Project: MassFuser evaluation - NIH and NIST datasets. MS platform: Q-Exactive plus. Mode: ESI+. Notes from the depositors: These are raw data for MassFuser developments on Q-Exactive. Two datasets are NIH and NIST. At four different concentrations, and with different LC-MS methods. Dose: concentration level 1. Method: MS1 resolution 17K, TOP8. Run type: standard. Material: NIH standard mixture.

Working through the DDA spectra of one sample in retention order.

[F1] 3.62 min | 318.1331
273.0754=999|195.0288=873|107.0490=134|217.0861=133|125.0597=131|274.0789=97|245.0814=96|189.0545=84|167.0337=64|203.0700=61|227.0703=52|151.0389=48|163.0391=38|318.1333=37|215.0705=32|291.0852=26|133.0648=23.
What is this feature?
Ion formula C17H20NO5+; adduct and structure open. Estimated probability 0.99.
Assigned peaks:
- 318.1333 = C17H20NO5+ precursor
- 273.0754 = C15H13O5+ (loss of C2H7N)
- 245.0814 = C14H13O4+ (loss of C3H7NO)
- 227.0703 = C14H11O3+ (loss of C3H9NO2)
- 217.0861 = C13H13O3+
- 203.0700 = C12H11O3+
- 195.0288 = C9H7O5+
- 189.0545 = C11H9O3+
- 167.0337 = C8H7O4+
- 151.0389 = C8H7O3+
- 125.0597 = C7H9O2+
- 107.0490 = C7H7O+

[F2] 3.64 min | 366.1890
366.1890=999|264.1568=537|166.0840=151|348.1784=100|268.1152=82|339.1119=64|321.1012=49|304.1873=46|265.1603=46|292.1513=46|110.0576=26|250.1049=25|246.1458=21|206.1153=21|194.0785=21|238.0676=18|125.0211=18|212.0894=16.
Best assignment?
Neutral formula C17H29NO6 ([M+Na]+); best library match 3-hydroxy-6-[[(E)-3-hydroxy-2,4-dimethylhept-4-enoyl]amino]-2,4-dimethyl-5-oxohexanoic acid, SMILES CCC=C(C)C(O)C(C)C(=O)NCC(=O)C(C)C(O)C(C)C(=O)O. Stereochemistry is not determined. Belongs to Organic acids and derivatives / Hydroxy acids and derivatives.
Assigned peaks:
- 366.1890 = C17H29NNaO6+ precursor
- 348.1784 = C17H27NNaO5+ (loss of H2O)
- 292.1513 = C14H23NNaO4+ (loss of C3H6O2)
- 268.1152 = C11H19NNaO5+ (loss of C6H10O)
- 264.1568 = C13H23NNaO3+
- 250.1049 = C11H17NNaO4+
- 246.1458 = C13H21NNaO2+
- 238.0676 = C9H13NNaO5+
- 212.0894 = C8H15NNaO4+
- 206.1153 = C10H17NNaO2+
- 194.0785 = C8H13NNaO3+
- 166.0840 = C7H13NNaO2+
- 125.0211 = C4H6NaO3+
- 110.0576 = C4H9NNaO+

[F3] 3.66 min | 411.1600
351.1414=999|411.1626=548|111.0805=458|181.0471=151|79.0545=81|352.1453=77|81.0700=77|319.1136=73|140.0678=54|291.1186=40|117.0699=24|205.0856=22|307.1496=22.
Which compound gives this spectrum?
Likely formula C18H28O9 ([M+Na]+, ion C18H28NaO9+). Estimated probability 0.99.
Assigned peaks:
- 411.1626 = C18H28NaO9+ precursor
- 351.1414 = C16H24NaO7+ (loss of C2H4O2)
- 319.1136 = C15H20NaO6+ (loss of C3H8O3)
- 181.0471 = C7H10NaO4+
- 111.0805 = C7H11O+
- 81.0700 = C6H9+
- 79.0545 = C6H7+

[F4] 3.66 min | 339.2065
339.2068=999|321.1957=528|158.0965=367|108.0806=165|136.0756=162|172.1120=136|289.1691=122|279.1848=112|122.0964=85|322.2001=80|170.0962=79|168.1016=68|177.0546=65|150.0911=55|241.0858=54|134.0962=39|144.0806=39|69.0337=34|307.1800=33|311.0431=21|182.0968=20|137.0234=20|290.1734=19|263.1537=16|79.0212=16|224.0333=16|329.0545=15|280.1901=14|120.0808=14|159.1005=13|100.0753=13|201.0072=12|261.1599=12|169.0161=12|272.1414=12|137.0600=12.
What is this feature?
Likely formula C21H26N2O2 ([M+H]+, ion C21H27N2O2+). Estimated probability 0.96.
Assigned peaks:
- 339.2068 = C21H27N2O2+ precursor
- 321.1957 = C21H25N2O+ (loss of H2O)
- 307.1800 = C20H23N2O+ (loss of CH4O)
- 289.1691 = C20H21N2+ (loss of CH6O2)
- 279.1848 = C19H23N2+ (loss of C2H4O2)
- 172.1120 = C12H14N+
- 170.0962 = C12H12N+
- 168.1016 = C9H14NO2+
- 158.0965 = C11H12N+
- 150.0911 = C9H12NO+
- 144.0806 = C10H10N+
- 136.0756 = C8H10NO+
- 134.0962 = C9H12N+
- 122.0964 = C8H12N+
- 108.0806 = C7H10N+
- 69.0337 = C4H5O+
Candidates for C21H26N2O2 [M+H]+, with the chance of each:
- CC=C1CN2C3CC1C(C(O)OC)C2Cc1c3n(C)c2ccccc12 (in silico) 0.08
- Cn1c2c(c3ccccc31)CCC1C(CO)C3CC2N1CC3=CCO 0.04
- none of these 0.88

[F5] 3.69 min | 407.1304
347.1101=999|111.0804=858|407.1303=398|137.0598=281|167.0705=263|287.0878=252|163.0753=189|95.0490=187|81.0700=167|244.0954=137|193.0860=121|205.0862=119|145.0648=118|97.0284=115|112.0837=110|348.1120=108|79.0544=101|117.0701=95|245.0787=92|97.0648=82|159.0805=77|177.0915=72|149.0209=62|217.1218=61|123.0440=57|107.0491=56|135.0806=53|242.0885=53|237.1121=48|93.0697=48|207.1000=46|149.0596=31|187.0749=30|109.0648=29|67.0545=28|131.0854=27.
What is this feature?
Likely formula C18H24O9 ([M+Na]+, ion C18H24NaO9+). Likely class: Carboxylic acids and derivatives. Estimated probability 0.92.
Assigned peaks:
- 407.1303 = C18H24NaO9+ precursor
- 347.1101 = C16H20NaO7+ (loss of C2H4O2)
- 287.0878 = C14H16NaO5+
- 245.0787 = C12H14NaO4+
- 244.0954 = C11H16O6+•
- 237.1121 = C13H17O4+
- 217.1218 = C14H17O2+
- 207.1000 = C10H16NaO3+
- 205.0862 = C12H13O3+
- 193.0860 = C11H13O3+
- 177.0915 = C11H13O2+
- 167.0705 = C9H11O3+
- 163.0753 = C10H11O2+
- 159.0805 = C11H11O+
- 149.0209 = C6H6NaO3+
- 145.0648 = C10H9O+
- 137.0598 = C8H9O2+
- 135.0806 = C9H11O+
- 123.0440 = C7H7O2+
- 117.0701 = C9H9+
- 111.0804 = C7H11O+
- 107.0491 = C7H7O+
- 97.0648 = C6H9O+
- 97.0284 = C5H5O2+
- 95.0490 = C6H7O+
- 93.0697 = C7H9+
- 81.0700 = C6H9+
- 79.0544 = C6H7+
Candidates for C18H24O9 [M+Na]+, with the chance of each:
- CC(=O)OC(C)C(C=CC(O)C(OC(C)=O)C1CC=CC(=O)O1)OC(C)=O (in silico) 0.08
- CC(=O)OC(C)C(C=CC(OC(C)=O)C(O)C1CC=CC(=O)O1)OC(C)=O (in silico) 0.04
- none of these 0.88

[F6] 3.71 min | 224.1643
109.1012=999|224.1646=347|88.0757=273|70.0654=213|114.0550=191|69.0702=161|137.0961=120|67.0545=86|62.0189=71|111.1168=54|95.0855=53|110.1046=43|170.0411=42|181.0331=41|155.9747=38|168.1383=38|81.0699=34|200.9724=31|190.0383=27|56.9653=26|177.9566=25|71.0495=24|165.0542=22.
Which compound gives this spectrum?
Ion formula C13H22NO2+; adduct and structure open. Estimated probability 0.98.
Assigned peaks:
- 224.1646 = C13H22NO2+ precursor
- 137.0961 = C9H13O+ (loss of C4H9NO)
- 114.0550 = C5H8NO2+
- 111.1168 = C8H15+
- 109.1012 = C8H13+
- 95.0855 = C7H11+
- 88.0757 = C4H10NO+
- 70.0654 = C4H8N+
- 69.0702 = C5H9+
- 67.0545 = C5H7+

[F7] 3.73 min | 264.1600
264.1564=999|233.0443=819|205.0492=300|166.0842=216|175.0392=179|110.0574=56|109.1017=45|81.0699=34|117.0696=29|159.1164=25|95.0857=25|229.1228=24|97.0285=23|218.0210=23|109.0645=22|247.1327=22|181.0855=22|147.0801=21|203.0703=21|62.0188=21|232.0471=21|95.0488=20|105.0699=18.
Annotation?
No confident match or formula.

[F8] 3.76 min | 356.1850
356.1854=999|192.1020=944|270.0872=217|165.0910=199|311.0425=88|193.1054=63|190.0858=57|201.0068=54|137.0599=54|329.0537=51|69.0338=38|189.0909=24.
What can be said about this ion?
Ion formula C21H26NO4+; adduct and structure open. Estimated probability 0.99.
Assigned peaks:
- 356.1854 = C21H26NO4+ precursor
- 270.0872 = C16H14O4+•
- 192.1020 = C11H14NO2+
- 190.0858 = C11H12NO2+
- 165.0910 = C10H13O2+
- 137.0599 = C8H9O2+
- 69.0338 = C4H5O+

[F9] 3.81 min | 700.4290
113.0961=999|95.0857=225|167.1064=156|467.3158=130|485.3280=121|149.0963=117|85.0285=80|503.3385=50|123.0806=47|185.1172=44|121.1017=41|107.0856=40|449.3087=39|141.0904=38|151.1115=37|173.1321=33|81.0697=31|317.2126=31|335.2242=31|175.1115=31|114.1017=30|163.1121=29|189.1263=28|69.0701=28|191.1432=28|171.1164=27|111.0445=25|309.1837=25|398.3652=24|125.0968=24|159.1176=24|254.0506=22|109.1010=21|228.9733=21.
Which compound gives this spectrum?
Likely formula C36H58O12 ([M+NH4]+, ion C36H62NO12+). Likely class: Steroids and steroid derivatives. Estimated probability 0.99.
Assigned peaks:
- 503.3385 = C30H47O6+
- 185.1172 = C10H17O3+
- 167.1064 = C10H15O2+
- 149.0963 = C10H13O+
- 123.0806 = C8H11O+
- 121.1017 = C9H13+
- 113.0961 = C7H13O+
- 107.0856 = C8H11+
- 95.0857 = C7H11+
- 85.0285 = C4H5O2+

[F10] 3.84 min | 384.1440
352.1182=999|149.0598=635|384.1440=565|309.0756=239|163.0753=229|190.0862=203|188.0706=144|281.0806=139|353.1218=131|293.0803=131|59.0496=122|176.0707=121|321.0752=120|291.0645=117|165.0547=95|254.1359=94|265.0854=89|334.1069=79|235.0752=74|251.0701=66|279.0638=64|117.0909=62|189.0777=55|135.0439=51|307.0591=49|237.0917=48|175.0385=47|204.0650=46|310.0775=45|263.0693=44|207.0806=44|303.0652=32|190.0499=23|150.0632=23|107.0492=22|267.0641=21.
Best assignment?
Likely formula C21H21NO6 ([M+H]+, ion C21H22NO6+). Estimated probability 0.99.
Assigned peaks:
- 384.1440 = C21H22NO6+ precursor
- 352.1182 = C20H18NO5+ (loss of CH4O)
- 334.1069 = C20H16NO4+ (loss of CH6O2)
- 321.0752 = C19H13O5+ (loss of C2H9NO)
- 309.0756 = C18H13O5+ (loss of C3H9NO)
- 307.0591 = C18H11O5+ (loss of C3H11NO)
- 293.0803 = C18H13O4+ (loss of C3H9NO2)
- 291.0645 = C18H11O4+ (loss of C3H11NO2)
- 281.0806 = C17H13O4+
- 279.0638 = C17H11O4+
- 265.0854 = C17H13O3+
- 263.0693 = C17H11O3+
- 251.0701 = C16H11O3+
- 237.0917 = C16H13O2+
- 235.0752 = C16H11O2+
- 207.0806 = C15H11O+
- 204.0650 = C11H10NO3+
- 190.0862 = C11H12NO2+
- 188.0706 = C11H10NO2+
- 176.0707 = C10H10NO2+
- 175.0385 = C10H7O3+
- 165.0547 = C9H9O3+
- 163.0753 = C10H11O2+
- 149.0598 = C9H9O2+
- 135.0439 = C8H7O2+
- 117.0909 = C6H13O2+
- 59.0496 = C3H7O+
Candidates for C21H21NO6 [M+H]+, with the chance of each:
- COC1OC(C2c3cc4c(cc3CCN2C)OCO4)c2ccc3c(c21)OCO3 0.11
- COC1OC2(Cc3ccc4c(c31)OCO4)c1cc3c(cc1CCN2C)OCO3 0.09
- Rhoeadine, COC1OC2c3cc4c(cc3CCN(C)C2c2ccc3c(c21)OCO3)OCO4 0.07
- none of these 0.73

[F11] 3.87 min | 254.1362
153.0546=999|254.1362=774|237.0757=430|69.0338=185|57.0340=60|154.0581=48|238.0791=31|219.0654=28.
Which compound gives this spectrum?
Likely formula C11H21NO4 ([M+Na]+, ion C11H21NNaO4+). Likely class: Carboxylic acids and derivatives. This ion alone may not settle the call. Estimated probability 0.92.
Assigned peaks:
- 254.1362 = C11H21NNaO4+ precursor
- 153.0546 = C8H9O3+
- 69.0338 = C4H5O+
- 57.0340 = C3H5O+

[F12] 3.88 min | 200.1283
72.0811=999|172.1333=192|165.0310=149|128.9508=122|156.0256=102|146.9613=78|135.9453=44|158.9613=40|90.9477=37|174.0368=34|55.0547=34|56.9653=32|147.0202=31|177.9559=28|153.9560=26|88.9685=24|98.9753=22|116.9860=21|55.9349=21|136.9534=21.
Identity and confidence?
Ion formula C10H18NO3+; adduct and structure open. Likely class: Carboxylic acids and derivatives. Estimated probability 0.99.
Assigned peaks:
- 172.1333 = C9H18NO2+ (loss of CO)
- 72.0811 = C4H10N+

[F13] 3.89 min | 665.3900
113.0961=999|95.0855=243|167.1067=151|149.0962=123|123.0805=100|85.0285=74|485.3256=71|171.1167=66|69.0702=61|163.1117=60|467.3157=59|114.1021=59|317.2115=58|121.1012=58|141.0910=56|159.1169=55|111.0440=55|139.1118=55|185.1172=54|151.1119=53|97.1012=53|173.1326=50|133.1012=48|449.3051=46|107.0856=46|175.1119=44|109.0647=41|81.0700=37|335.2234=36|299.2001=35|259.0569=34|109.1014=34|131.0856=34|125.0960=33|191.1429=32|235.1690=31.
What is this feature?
Ion formula C36H57O11+; adduct and structure open. Likely class: Steroids and steroid derivatives. Estimated probability 1.00.
Assigned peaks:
- 485.3256 = C30H45O5+
- 467.3157 = C30H43O4+
- 317.2115 = C20H29O3+
- 185.1172 = C10H17O3+
- 175.1119 = C12H15O+
- 173.1326 = C13H17+
- 171.1167 = C13H15+
- 167.1067 = C10H15O2+
- 163.1117 = C11H15O+
- 159.1169 = C12H15+
- 151.1119 = C10H15O+
- 149.0962 = C10H13O+
- 141.0910 = C8H13O2+
- 139.1118 = C9H15O+
- 133.1012 = C10H13+
- 123.0805 = C8H11O+
- 121.1012 = C9H13+
- 113.0961 = C7H13O+
- 111.0440 = C6H7O2+
- 109.0647 = C7H9O+
- 107.0856 = C8H11+
- 97.1012 = C7H13+
- 95.0855 = C7H11+
- 85.0285 = C4H5O2+
- 69.0702 = C5H9+

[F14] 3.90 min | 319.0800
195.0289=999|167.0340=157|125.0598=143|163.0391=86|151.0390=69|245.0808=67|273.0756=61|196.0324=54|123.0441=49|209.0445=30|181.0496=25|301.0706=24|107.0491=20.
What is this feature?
Likely formula C16H14O7 ([M+H]+, ion C16H15O7+). Likely class: Benzene and substituted derivatives. Estimated probability 1.00.
Assigned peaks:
- 273.0756 = C15H13O5+ (loss of CH2O2)
- 245.0808 = C14H13O4+ (loss of C2H2O3)
- 195.0289 = C9H7O5+
- 167.0340 = C8H7O4+
- 163.0391 = C9H7O3+
- 151.0390 = C8H7O3+
- 125.0598 = C7H9O2+
- 123.0441 = C7H7O2+

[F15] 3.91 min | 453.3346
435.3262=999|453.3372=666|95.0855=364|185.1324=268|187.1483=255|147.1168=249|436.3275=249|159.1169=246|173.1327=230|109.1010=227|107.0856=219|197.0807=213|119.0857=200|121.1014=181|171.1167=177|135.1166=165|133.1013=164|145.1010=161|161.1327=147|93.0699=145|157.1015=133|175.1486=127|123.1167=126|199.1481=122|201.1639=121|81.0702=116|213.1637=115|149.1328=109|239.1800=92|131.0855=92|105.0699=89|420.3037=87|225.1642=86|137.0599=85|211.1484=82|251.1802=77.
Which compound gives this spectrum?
Ion formula C30H45O3+; adduct and structure open. Estimated probability 1.00.
Assigned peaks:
- 453.3372 = C30H45O3+ precursor
- 435.3262 = C30H43O2+ (loss of H2O)
- 251.1802 = C19H23+
- 239.1800 = C18H23+
- 225.1642 = C17H21+
- 213.1637 = C16H21+
- 211.1484 = C16H19+
- 201.1639 = C15H21+
- 199.1481 = C15H19+
- 187.1483 = C14H19+
- 185.1324 = C14H17+
- 175.1486 = C13H19+
- 173.1327 = C13H17+
- 171.1167 = C13H15+
- 161.1327 = C12H17+
- 159.1169 = C12H15+
- 157.1015 = C12H13+
- 149.1328 = C11H17+
- 147.1168 = C11H15+
- 145.1010 = C11H13+
- 137.0599 = C8H9O2+
- 135.1166 = C10H15+
- 133.1013 = C10H13+
- 131.0855 = C10H11+
- 123.1167 = C9H15+
- 121.1014 = C9H13+
- 119.0857 = C9H11+
- 109.1010 = C8H13+
- 107.0856 = C8H11+
- 105.0699 = C8H9+
- 95.0855 = C7H11+
- 93.0699 = C7H9+
- 81.0702 = C6H9+

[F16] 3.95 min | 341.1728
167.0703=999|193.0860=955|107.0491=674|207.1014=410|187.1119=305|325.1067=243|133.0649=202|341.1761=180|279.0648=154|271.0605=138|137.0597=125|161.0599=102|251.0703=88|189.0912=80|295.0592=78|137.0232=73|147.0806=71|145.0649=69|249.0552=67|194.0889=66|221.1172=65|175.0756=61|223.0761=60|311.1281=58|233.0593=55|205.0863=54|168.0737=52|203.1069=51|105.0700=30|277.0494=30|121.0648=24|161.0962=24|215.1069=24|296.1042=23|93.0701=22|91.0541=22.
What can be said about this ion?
Ion formula C21H25O4+; adduct and structure open. Estimated probability 0.99.
Assigned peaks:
- 341.1761 = C21H25O4+ precursor
- 311.1281 = C19H19O4+ (loss of C2H6)
- 223.0761 = C15H11O2+
- 221.1172 = C13H17O3+
- 207.1014 = C12H15O3+
- 205.0863 = C12H13O3+
- 203.1069 = C13H15O2+
- 193.0860 = C11H13O3+
- 189.0912 = C12H13O2+
- 187.1119 = C13H15O+
- 175.0756 = C11H11O2+
- 167.0703 = C9H11O3+
- 161.0599 = C10H9O2+
- 147.0806 = C10H11O+
- 145.0649 = C10H9O+
- 137.0597 = C8H9O2+
- 137.0232 = C7H5O3+
- 133.0649 = C9H9O+
- 107.0491 = C7H7O+

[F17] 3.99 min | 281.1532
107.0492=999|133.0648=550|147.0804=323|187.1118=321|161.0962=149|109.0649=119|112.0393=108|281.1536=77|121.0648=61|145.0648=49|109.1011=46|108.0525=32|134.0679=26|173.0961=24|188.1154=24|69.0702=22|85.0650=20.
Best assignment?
Ion formula C19H21O2+; adduct and structure open. Estimated probability 0.98.
Assigned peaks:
- 281.1536 = C19H21O2+ precursor
- 187.1118 = C13H15O+ (loss of C6H6O)
- 161.0962 = C11H13O+
- 147.0804 = C10H11O+
- 145.0648 = C10H9O+
- 133.0648 = C9H9O+
- 121.0648 = C8H9O+
- 109.1011 = C8H13+
- 109.0649 = C7H9O+
- 107.0492 = C7H7O+

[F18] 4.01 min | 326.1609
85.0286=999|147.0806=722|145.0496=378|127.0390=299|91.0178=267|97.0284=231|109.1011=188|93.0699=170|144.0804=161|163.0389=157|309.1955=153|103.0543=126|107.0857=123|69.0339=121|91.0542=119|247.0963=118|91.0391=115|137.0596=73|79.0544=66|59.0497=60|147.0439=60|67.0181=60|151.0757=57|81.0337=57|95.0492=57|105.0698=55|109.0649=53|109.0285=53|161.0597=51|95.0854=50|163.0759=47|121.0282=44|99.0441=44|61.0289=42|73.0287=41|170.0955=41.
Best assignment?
Likely formula C16H20O6 ([M+NH4]+, ion C16H24NO6+). Estimated probability 0.96.
Assigned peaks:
- 247.0963 = C14H15O4+ (loss of C2H9NO2)
- 170.0955 = C12H12N+
- 163.0759 = C10H11O2+
- 163.0389 = C9H7O3+
- 161.0597 = C10H9O2+
- 151.0757 = C9H11O2+
- 147.0806 = C10H11O+
- 147.0439 = C9H7O2+
- 145.0496 = C6H9O4+
- 137.0596 = C8H9O2+
- 127.0390 = C6H7O3+
- 121.0282 = C7H5O2+
- 109.1011 = C8H13+
- 109.0649 = C7H9O+
- 109.0285 = C6H5O2+
- 107.0857 = C8H11+
- 105.0698 = C8H9+
- 103.0543 = C8H7+
- 99.0441 = C5H7O2+
- 97.0284 = C5H5O2+
- 95.0854 = C7H11+
- 95.0492 = C6H7O+
- 93.0699 = C7H9+
- 91.0542 = C7H7+
- 91.0391 = C3H7O3+
- 85.0286 = C4H5O2+
- 81.0337 = C5H5O+
- 79.0544 = C6H7+
- 73.0287 = C3H5O2+
- 69.0339 = C4H5O+
- 67.0181 = C4H3O+
- 61.0289 = C2H5O2+
- 59.0497 = C3H7O+
Candidates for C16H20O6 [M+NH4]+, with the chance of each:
- 4,6,8-Decatriynyl beta-glucopyranoside, CC#CC#CC#CCCCOC1OC(CO)C(O)C(O)C1O 0.46
- none of these 0.54
